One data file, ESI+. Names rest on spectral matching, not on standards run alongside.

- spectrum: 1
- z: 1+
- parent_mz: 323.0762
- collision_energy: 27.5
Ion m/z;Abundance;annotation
91.0548;1479;C7H7+
107.0496;930;C7H7O+
119.0495;3391;C8H7O+
131.0493;480;C9H7O+ loss of C6H8O7
133.0285;750;C8H5O2+ loss of C7H10O6
133.0649;900;C9H9O+ loss of C6H6O7
147.0441;9999;C9H7O2+ loss of C6H8O6
161.0235;520;C9H5O3+ loss of C6H10O5
161.0598;1070;C10H9O2+ loss of C5H6O6
177.0548;530;C10H9O3+ loss of C5H6O5
187.0390;510;C11H7O3+ loss of C4H8O5
189.0547;1860;C11H9O3+ loss of C4H6O5
199.0391;540;C12H7O3+ loss of C3H8O5
217.0497;2320;C12H9O4+ loss of C3H6O4
263.0550;1610;C13H11O6+ loss of C2H4O2
END
Ion C15H15O8+, likely [M+H]+ of C15H14O8; structure open.
Chance of each structure for C15H14O8 [M+H]+: O=C1CC(c2ccc(O)cc2)C2(O1)C(=O)OC1C(O)COC12O: 38%; O=C1OC(CO)(C(=O)C=Cc2ccccc2O)C(=O)OC1CO: 3%; not listed: 59%

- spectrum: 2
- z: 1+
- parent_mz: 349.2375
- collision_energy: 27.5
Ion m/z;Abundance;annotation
55.0188;780;C3H3O+
55.0551;2409;C4H7+
57.0344;1739;C3H5O+
67.0551;3759;C5H7+
69.0708;2209;C5H9+
79.0550;3740;C6H7+
81.0706;5200;C6H9+
83.0498;920;C5H7O+
83.0863;1010;C6H11+
91.0548;3701;C7H7+
93.0705;3811;C7H9+
95.0498;1140;C6H7O+
95.0862;2649;C7H11+
97.0654;780;C6H9O+
105.0703;4089;C8H9+
107.0495;1340;C7H7O+
107.0861;2649;C8H11+
109.0653;1990;C7H9O+
109.1015;1319;C8H13+
117.0703;1260;C9H9+
119.0859;2340;C9H11+
121.0652;1369;C8H9O+
121.1014;1710;C9H13+
123.0808;890;C8H11O+
131.0858;2510;C10H11+
133.1014;2320;C10H13+
135.0806;940;C9H11O+
145.1013;1920;C11H13+
147.1169;1610;C11H15+
149.0965;890;C10H13O+
159.1168;1170;C12H15+ loss of C9H18O4
163.1120;1210;C11H15O+ loss of C10H18O3
173.1324;890;C13H17+ loss of C8H16O4
257.1903;1789;C18H25O+ loss of C3H8O3
275.2008;9999;C18H27O2+ loss of C3H6O2
349.2375;3239;C21H33O4+ precursor
END
Ion formula C21H33O4+; adduct and structure open.
Chance of each structure for C21H34O5 [M+H-H2O]+: CCC=CCC1C(=O)C=CC1CCCCCCCC(=O)OCC(O)CO: 38%; not listed: 62%

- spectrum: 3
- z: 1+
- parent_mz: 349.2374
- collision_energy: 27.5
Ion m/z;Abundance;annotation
53.0395;2110;C4H5+
55.0188;2130;C3H3O+
55.0551;2519;C4H7+
57.0344;1780;C3H5O+
67.0551;8378;C5H7+
69.0707;6347;C5H9+
79.0550;6479;C6H7+
81.0343;3601;C5H5O+
81.0706;9999;C6H9+
83.0498;1650;C5H7O+
83.0861;1379;C6H11+
91.0548;7240;C7H7+
93.0705;6327;C7H9+
95.0134;2529;C5H3O2+
95.0499;2120;C6H7O+
95.0861;5659;C7H11+
97.0653;2881;C6H9O+
105.0704;9008;C8H9+
107.0497;4370;C7H7O+
107.0861;2610;C8H11+
109.0651;1739;C7H9O+
109.1017;1369;C8H13+
117.0703;2500;C9H9+
119.0859;4560;C9H11+
121.1014;1490;C9H13+
131.0857;3449;C10H11+
133.1014;5639;C10H13+
135.1174;1579;C10H15+
145.1011;2690;C11H13+
147.1170;2270;C11H15+
149.0962;1160;C10H13O+
159.1169;2309;C12H15+ loss of C9H18O4
161.1325;1040;C12H17+ loss of C9H16O4
179.1431;3000;C12H19O+ loss of C9H14O3
275.2006;6240;C18H27O2+ loss of C3H6O2
349.2367;2839;C21H33O4+ precursor
END
Ion formula C21H33O4+; adduct and structure open.

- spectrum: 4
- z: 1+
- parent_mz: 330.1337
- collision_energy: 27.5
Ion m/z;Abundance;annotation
91.0548;730;C7H7+
93.0705;1100;C7H9+
98.9847;800;
103.0547;800;C8H7+
107.0497;680;C7H7O+
121.0651;9999;C8H9O+
123.0443;400;C7H7O2+
133.0285;700;C8H5O2+ loss of C10H15NO3
135.0443;830;C8H7O2+ loss of C10H13NO3
137.0598;400;C8H9O2+ loss of C10H11NO3
149.0598;530;C9H9O2+ loss of C9H11NO3
152.0469;1949;C8H8O3+•
164.0707;4919;C9H10NO2+ loss of C9H10O3
167.0705;1949;C9H11O3+ loss of C9H9NO2
301.0344;680;
315.0500;430;
316.0578;1700;
330.1354;400;C18H20NO5+ precursor
END
Ion formula C18H20NO5+; adduct and structure open.

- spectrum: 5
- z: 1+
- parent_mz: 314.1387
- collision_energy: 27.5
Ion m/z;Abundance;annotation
89.0392;610;C7H5+
91.0548;1000;C7H7+
93.0705;1120;C7H9+
103.0547;990;C8H7+
117.0338;2060;C8H5O+ loss of C10H15NO3
121.0651;5610;C8H9O+ loss of C10H11NO3
145.0285;5161;C9H5O2+ loss of C9H15NO2
149.0598;620;C9H9O2+ loss of C9H11NO2
153.0183;4729;
163.0391;500;C9H7O3+ loss of C9H13NO
177.0547;9999;C10H9O3+ loss of C8H11NO
314.1386;2300;C18H20NO4+ precursor
END
C18H19NO4, [M+H]+: feruloyltyramine or an isomer (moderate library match). C(=O)(C=Cc1ccc(O)c(OC)c1)NCCc1ccc(O)cc1. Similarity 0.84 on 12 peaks.

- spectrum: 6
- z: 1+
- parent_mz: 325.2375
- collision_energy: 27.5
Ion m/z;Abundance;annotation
55.0187;2839;C3H3O+
55.0551;2910;C4H7+
57.0344;1379;C3H5O+
67.0551;7177;C5H7+
69.0707;4470;C5H9+
71.0861;1490;C5H11+
79.0550;4480;C6H7+
81.0705;9999;C6H9+
83.0861;2120;C6H11+
91.0548;3969;C7H7+
93.0706;5341;C7H9+
95.0497;2259;C6H7O+
95.0861;4040;C7H11+
97.0652;2749;C6H9O+
105.0703;3701;C8H9+
107.0863;2480;C8H11+
109.0651;1190;C7H9O+
109.1013;2290;C8H13+
117.0702;1770;C9H9+
119.0857;2971;C9H11+
121.1012;2529;C9H13+
123.0811;1570;C8H11O+
125.0963;1269;C8H13O+
131.0855;2450;C10H11+ loss of C9H22O4
133.1015;2690;C10H13+ loss of C9H20O4
135.1168;1899;C10H15+ loss of C9H18O4
145.1012;1660;C11H13+ loss of C8H20O4
147.1170;2300;C11H15+ loss of C8H18O4
151.1112;1120;C10H15O+ loss of C9H18O3
159.1172;1390;C12H15+ loss of C7H18O4
163.1120;1600;C11H15O+ loss of C8H18O3
177.1280;1850;C12H17O+ loss of C7H16O3
257.1901;1170;C18H25O+ loss of CH8O3
275.2008;5248;C18H27O2+ loss of CH6O2
293.2114;2810;C18H29O3+ loss of CH4O
307.2264;3029;C19H31O3+ loss of H2O
END
Ion formula C19H33O4+; adduct and structure open.

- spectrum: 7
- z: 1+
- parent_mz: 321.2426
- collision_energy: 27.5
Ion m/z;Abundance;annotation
55.0552;5058;C4H7+
67.0551;3610;C5H7+
69.0707;6069;C5H9+
71.0500;1230;C4H7O+
79.0550;2209;C6H7+
81.0706;7748;C6H9+
83.0862;1460;C6H11+
91.0548;1700;C7H7+
93.0705;6469;C7H9+
95.0497;7358;C6H7O+
95.0861;7001;C7H11+
97.1018;6088;C7H13+
105.0703;4008;C8H9+
107.0860;6078;C8H11+
109.0652;3689;C7H9O+
109.1016;4140;C8H13+
111.1172;1260;C8H15+
119.0858;3169;C9H11+
121.1014;5668;C9H13+
123.1170;2099;C9H15+ loss of C11H18O3
125.0964;1230;C8H13O+ loss of C12H20O2
133.1013;2149;C10H13+ loss of C10H20O3
135.1171;3020;C10H15+ loss of C10H18O3
137.0965;1350;C9H13O+ loss of C11H20O2
139.1118;2060;C9H15O+ loss of C11H18O2
143.1065;1360;C8H15O2+ loss of C12H18O
145.1012;1360;C11H13+ loss of C9H20O3
147.1168;3711;C11H15+ loss of C9H18O3
151.1114;1230;C10H15O+ loss of C10H18O2
159.1167;2199;C12H15+ loss of C8H18O3
161.1328;1360;C12H17+ loss of C8H16O3
163.1120;1310;C11H15O+ loss of C9H18O2
165.1277;1960;C11H17O+ loss of C9H16O2
275.2380;1529;C19H31O+ loss of CH2O2
303.2318;6630;C20H31O2+ loss of H2O
321.2424;9999;C20H33O3+ precursor
END
Ion formula C20H33O3+; adduct and structure open.

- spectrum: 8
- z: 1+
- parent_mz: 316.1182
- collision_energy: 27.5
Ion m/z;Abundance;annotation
89.0393;610;C7H5+
91.0549;840;C7H7+
117.0339;950;C8H5O+ loss of C9H13NO4
119.0496;460;C8H7O+ loss of C9H11NO4
135.0443;1820;C8H7O2+ loss of C9H11NO3
137.0599;1579;C8H9O2+ loss of C9H9NO3
145.0286;1340;C9H5O2+ loss of C8H13NO3
154.0863;520;C8H12NO2+ loss of C9H6O3
163.0392;9999;C9H7O3+ loss of C8H11NO2
END
Ion formula C17H18NO5+; adduct and structure open.

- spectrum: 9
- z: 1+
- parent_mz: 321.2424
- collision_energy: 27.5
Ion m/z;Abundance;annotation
55.0552;2949;C4H7+
67.0551;5698;C5H7+
69.0707;6821;C5H9+
79.0551;2309;C6H7+
81.0706;7118;C6H9+
91.0546;2430;C7H7+
93.0705;6039;C7H9+
95.0498;4519;C6H7O+
95.0862;7118;C7H11+
97.0654;8700;C6H9O+
97.1017;2330;C7H13+
105.0703;3879;C8H9+
107.0860;6708;C8H11+
109.0652;1899;C7H9O+
109.1016;9999;C8H13+
111.0809;1600;C7H11O+
119.0859;3750;C9H11+
121.0652;1410;C8H9O+
121.1015;4069;C9H13+
123.1171;1689;C9H15+ loss of C11H18O3
131.0858;1369;C10H11+ loss of C10H22O3
133.1013;2549;C10H13+ loss of C10H20O3
135.1167;3300;C10H15+ loss of C10H18O3
137.0961;1970;C9H13O+ loss of C11H20O2
139.1121;2890;C9H15O+ loss of C11H18O2
145.1013;1570;C11H13+ loss of C9H20O3
147.1168;2890;C11H15+ loss of C9H18O3
149.1325;2549;C11H17+ loss of C9H16O3
159.1172;3720;C12H15+ loss of C8H18O3
161.1328;1490;C12H17+ loss of C8H16O3
165.1277;1949;C11H17O+ loss of C9H16O2
175.1488;1590;C13H19+ loss of C7H14O3
177.1280;2829;C12H17O+ loss of C8H16O2
285.2214;1460;C20H29O+ loss of 2 H2O
303.2304;3960;
321.2427;4570;C20H33O3+ precursor
END
Ion formula C20H33O3+; adduct and structure open.

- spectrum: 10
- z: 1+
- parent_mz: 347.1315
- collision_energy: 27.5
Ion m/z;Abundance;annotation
70.0658;50;
119.0191;60;
140.0686;50;
184.0579;120;
185.0436;70;
185.0638;90;
185.0785;290;C7H14NaO4+ loss of C6H10O5
203.0537;260;C6H12NaO6+ loss of C7H12O3
285.1311;1250;C12H22NaO6+ loss of CH2O3
287.1109;300;C11H20NaO7+ loss of C2H4O2
347.1316;9999;C13H24NaO9+ precursor
END
Ion C13H24NaO9+, likely [M+Na]+ of C13H24O9; structure open.

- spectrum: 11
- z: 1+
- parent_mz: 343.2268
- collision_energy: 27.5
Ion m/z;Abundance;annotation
55.0551;1820;C4H7+
57.0708;1100;C4H9+
67.0551;3039;C5H7+
69.0344;1080;C4H5O+
71.0500;2671;C4H7O+
79.0549;2790;C6H7+
81.0707;3059;C6H9+
91.0549;4399;C7H7+
93.0705;8398;C7H9+
95.0498;6181;C6H7O+
95.0861;9999;C7H11+
97.0653;1760;C6H9O+
105.0704;9428;C8H9+
107.0860;6240;C8H11+
109.0654;1870;C7H9O+
117.0702;3149;C9H9+
119.0859;3169;C9H11+
121.0650;1230;C8H9O+
121.1016;1830;C9H13+
123.0809;3320;C8H11O+
130.0780;1620;C10H10+•
131.0856;1080;C10H11+
133.1011;1770;C10H13+
135.0807;2190;C9H11O+
135.1171;1369;C10H15+
143.0860;1050;C11H11+
145.1013;8749;C11H13+ loss of C11H18O3
147.0807;1889;C10H11O+ loss of C12H20O2
149.0968;960;C10H13O+ loss of C12H18O2
151.0756;4829;C9H11O2+ loss of C13H20O
157.1016;1110;C12H13+ loss of C10H18O3
163.1118;7001;C11H15O+ loss of C11H16O2
165.0913;1639;C10H13O2+ loss of C12H18O
221.1536;3310;C14H21O2+ loss of C8H10O
325.2164;1170;C22H29O2+ loss of H2O
343.2266;6830;C22H31O3+ precursor
END
Ion formula C22H31O3+; adduct and structure open.

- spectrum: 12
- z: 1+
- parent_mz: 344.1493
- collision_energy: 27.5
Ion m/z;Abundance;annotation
89.0391;800;
91.0548;850;
117.0338;2539;C8H5O+
119.0494;460;C8H7O+
145.0284;5771;C9H5O2+ loss of C10H17NO3
149.0598;790;C9H9O2+ loss of C10H13NO3
151.0755;680;C9H11O2+ loss of C10H11NO3
177.0547;9999;C10H9O3+ loss of C9H13NO2
END
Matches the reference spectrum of n-feruloyl-3-methoxytyramine. Formula C19H21NO5, ion [M+H]+, structure COc1cc(C=CC(O)=NCCc2ccc(O)c(OC)c2)ccc1O.

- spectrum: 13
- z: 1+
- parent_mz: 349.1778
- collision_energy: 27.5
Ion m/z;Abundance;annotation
55.0550;2610;C4H7+
67.0551;5039;C5H7+
69.0707;3210;C5H9+
79.0549;3999;C6H7+
81.0706;6420;C6H9+
83.0497;1710;C5H7O+
91.0550;3459;C7H7+
93.0704;4419;C7H9+
95.0499;1180;C6H7O+
95.0863;2780;C7H11+
105.0701;4431;C8H9+
107.0493;1230;C7H7O+
107.0858;3650;C8H11+
109.0655;1429;C7H9O+
109.1016;1080;C8H13+
117.0704;1789;C9H9+
119.0859;2490;C9H11+
121.0650;1660;C8H9O+
121.1014;1529;C9H13+
123.0811;1200;C8H11O+
131.0857;2149;C10H11+
133.1019;2859;C10H13+
135.1173;1010;C10H15+
145.1012;2070;C11H13+
147.1173;1780;C11H15+
159.1178;1570;C12H15+ loss of C6H15KO4
161.1331;950;C12H17+ loss of C6H13KO4
171.1202;1010;
173.1328;840;C13H17+ loss of C5H13KO4
201.1277;920;
207.9732;840;
219.1386;1020;C14H19O2+ loss of C4H11KO2
257.1907;1500;C18H25O+ loss of H5KO3
275.2009;9999;C18H27O2+ loss of H3KO2
276.2051;1070;
293.2130;960;
END
Ion C18H30KO4+, likely [M+K]+ of C18H30O4; structure open.

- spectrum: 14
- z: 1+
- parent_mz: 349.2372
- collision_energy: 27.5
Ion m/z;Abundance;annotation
53.0394;530;C4H5+
55.0552;1650;C4H7+
57.0344;980;C3H5O+
67.0551;2820;C5H7+
69.0707;1379;C5H9+
79.0550;4130;C6H7+
81.0343;480;C5H5O+
81.0706;9999;C6H9+
83.0863;1000;C6H11+
91.0548;2359;C7H7+
93.0705;2080;C7H9+
95.0497;1450;C6H7O+
95.0861;1850;C7H11+
97.0654;620;C6H9O+
105.0704;2440;C8H9+
107.0496;920;C7H7O+
107.0860;1590;C8H11+
109.0652;3720;C7H9O+
109.1016;670;C8H13+
117.0702;680;C9H9+
119.0859;1940;C9H11+
121.1016;1000;C9H13+
123.0807;650;C8H11O+
131.0857;1130;C10H11+
133.1014;1500;C10H13+
135.1169;550;C10H15+
145.1014;1080;C11H13+
147.1169;1330;C11H15+
149.0962;850;C10H13O+
149.1327;640;C11H17+
159.1166;810;C12H15+ loss of C9H18O4
163.1116;660;C11H15O+ loss of C10H18O3
247.2061;540;C17H27O+ loss of C4H6O3
257.1893;620;
275.2007;3979;C18H27O2+ loss of C3H6O2
349.2376;2320;C21H33O4+ precursor
END
Ion formula C21H33O4+; adduct and structure open.
Chance of each structure for C21H34O5 [M+H-H2O]+: CCC=CCC1C(=O)C=CC1CCCCCCCC(=O)OCC(O)CO: 38%; not listed: 62%

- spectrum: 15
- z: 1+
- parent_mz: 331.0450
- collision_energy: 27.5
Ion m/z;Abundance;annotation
98.9847;1289;
137.0234;479;C7H5O3+ loss of C9H6O5
153.0184;755;C7H5O4+ loss of C9H6O4
158.0728;590;
168.0573;405;
179.0340;9999;C9H7O4+ loss of C7H4O4
185.0601;516;C12H9O2+ loss of C4H2O6
186.0677;1215;
196.0520;571;
197.0597;405;C13H9O2+ loss of C3H2O6
203.0338;534;C11H7O4+ loss of C5H4O4
213.0548;1123;C13H9O3+ loss of C3H2O5
214.0625;847;
224.0473;423;
225.0546;497;C14H9O3+ loss of C2H2O5
241.0497;479;C14H9O4+ loss of C2H2O4
242.0574;1270;C14H10O4+•
253.0499;460;C15H9O4+ loss of CH2O4
270.0523;8362;C15H10O5+•
271.0236;718;
271.0563;479;
273.0026;773;
285.0393;479;C15H9O6+ loss of CH2O2
287.0550;1105;C15H11O6+ loss of CO2
297.0395;1768;
298.0472;3075;
299.0543;1086;
300.9982;2247;
302.0415;755;
315.0500;3296;
316.0209;2522;C15H8O8+•
316.0573;2155;
331.0444;6204;C16H11O8+ precursor
END
Ion formula C16H11O8+; adduct and structure open.

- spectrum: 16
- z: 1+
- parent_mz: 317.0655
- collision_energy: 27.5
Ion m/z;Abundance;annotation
137.0234;570;C7H5O3+ loss of C9H8O4
228.0418;790;
229.0494;420;C13H9O4+ loss of C3H4O3
245.0445;370;C13H9O5+ loss of C3H4O2
274.0471;950;C14H10O6+•
285.0395;330;C15H9O6+ loss of CH4O
301.0343;2849;C15H9O7+ loss of CH4
302.0419;8158;C15H10O7+•
303.0455;520;
317.0655;9999;C16H13O7+ precursor
END
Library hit: 3-O-methylquercetin; C16H12O7; [M+H]+; COc1c(-c2ccc(O)c(O)c2)oc2cc(O)cc(O)c2c1=O. Could also be Azaleatin (COc1cc(O)cc2oc(-c3ccc(O)c(O)c3)c(O)c(=O)c12).

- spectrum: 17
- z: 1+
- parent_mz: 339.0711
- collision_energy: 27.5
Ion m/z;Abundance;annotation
55.0188;470;C3H3O+
91.0548;1460;C7H7+
119.0495;3200;C8H7O+
147.0441;9999;C9H7O2+ loss of C6H8O7
163.0391;970;C9H7O3+ loss of C6H8O6
165.0185;420;C8H5O4+ loss of C7H10O5
191.0340;2330;C10H7O4+ loss of C5H8O5
203.0339;540;C11H7O4+ loss of C4H8O5
219.0289;2130;C11H7O5+ loss of C4H8O4
221.0084;980;
231.0289;770;C12H7O5+ loss of C3H8O4
233.0083;720;
239.0187;1280;C10H7O7+ loss of C5H8O2
247.0239;1600;C12H7O6+ loss of C3H8O3
259.0241;780;C13H7O6+ loss of C2H8O3
275.0186;3330;C13H7O7+ loss of C2H8O2
277.0346;740;C13H9O7+ loss of C2H6O2
293.0292;500;C13H9O8+ loss of C2H6O
303.0138;1160;
321.0243;520;
END
Level 4: C15H15O9+.

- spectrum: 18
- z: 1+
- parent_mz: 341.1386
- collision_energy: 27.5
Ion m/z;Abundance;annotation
70.0660;840;
122.0365;900;
129.0700;1080;C10H9+
137.0598;9999;C8H9O2+
157.0647;850;C11H9O+ loss of C9H12O4
174.0677;1429;C11H10O2+•
175.0755;1770;C11H11O2+ loss of C9H10O3
187.0755;4318;C12H11O2+ loss of C8H10O3
189.0912;1710;C12H13O2+ loss of C8H8O3
203.0857;1789;C16H11+ loss of C4H10O5
211.0759;1400;C14H11O2+ loss of C6H10O3
217.0862;2320;C13H13O3+ loss of C7H8O2
219.0803;1190;C16H11O+ loss of C4H10O4
220.0878;730;
227.0708;730;C14H11O3+ loss of C6H10O2
231.0804;1680;C17H11O+ loss of C3H10O4
239.0701;830;C15H11O3+ loss of C5H10O2
240.0788;690;
247.0748;920;C17H11O2+ loss of C3H10O3
248.0836;2290;C17H12O2+•
251.1060;790;
255.0651;660;C15H11O4+ loss of C5H10O
259.0755;670;C18H11O2+ loss of C2H10O3
263.1068;1889;C18H15O2+ loss of C2H6O3
265.0851;700;
270.0888;1060;C16H14O4+•
271.0965;2270;C16H15O4+ loss of C4H6O
276.0786;1310;C18H12O3+•
277.0854;800;C18H13O3+ loss of C2H8O2
279.1021;1789;C18H15O3+ loss of C2H6O2
291.1016;4460;C19H15O3+ loss of CH6O2
293.0811;950;C18H13O4+ loss of C2H8O
296.1046;960;
311.1280;1670;C19H19O4+ loss of CH2O
323.1275;3340;C20H19O4+ loss of H2O
341.1408;1570;C20H21O5+ precursor
END
Ion formula C20H21O5+; adduct and structure open.

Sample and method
Organism listed for the study: Persicaria chinensis
Mass spectrometer: Q Exactive
Dataset: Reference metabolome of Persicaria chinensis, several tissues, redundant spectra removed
